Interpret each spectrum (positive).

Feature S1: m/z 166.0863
50.9869, 0.04
102.0090, 0.06
103.0541, 0.06 = C8H7+ loss of CH5NO2
106.0003, 0.04
116.8578, 0.05
119.0177, 0.05
120.0808, 1.00 = C8H10N+ phenylalanine immonium
131.0490, 0.05 = C9H7O+ loss of H2O + NH3
140.8221, 0.05
What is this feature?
Best structure, with high confidence: Phenylalanine, NC(Cc1ccccc1)C(=O)O (C9H11NO2, [M+H]+). Class: Carboxylic acids and derivatives. (p = 0.91). Observed at 4.1 min. Collision energy 40.
Possible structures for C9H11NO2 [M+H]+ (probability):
- 91% Phenylalanine, NC(Cc1ccccc1)C(=O)O
- 9% something else

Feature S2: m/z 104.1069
57.9069, 0.02
58.0654, 0.38 = C3H8N+ loss of C2H6O
60.0810, 0.17 = C3H10N+ loss of C2H4O
86.0602, 0.04
87.0439, 0.14
104.1069, 1.00 = precursor
Best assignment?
Ion formula C5H14NO+; adduct and structure open. Class: Organonitrogen compounds. (p = 1.00). Observed at 5.2 min. Collision energy 40.

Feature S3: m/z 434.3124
59.0606, 1.00 = C2H7N2+
112.8956, 0.03
Best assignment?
Ion formula C23H40N5O3+; adduct and structure open. This ion alone may not settle the call. (p = 0.90). Observed at 5.5 min. Collision energy 40.

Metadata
Source: Homo sapiens
MS platform: Thermo Q Exactive Plus Orbitrap
Material: tumor-infiltrating myeloid cells
Clinical group: glioblastoma
This injection: treatment: Tumor; chromatography: HILIC; Water''s Xbridge amide (100 x 3mm, 3.5 um)
Dataset: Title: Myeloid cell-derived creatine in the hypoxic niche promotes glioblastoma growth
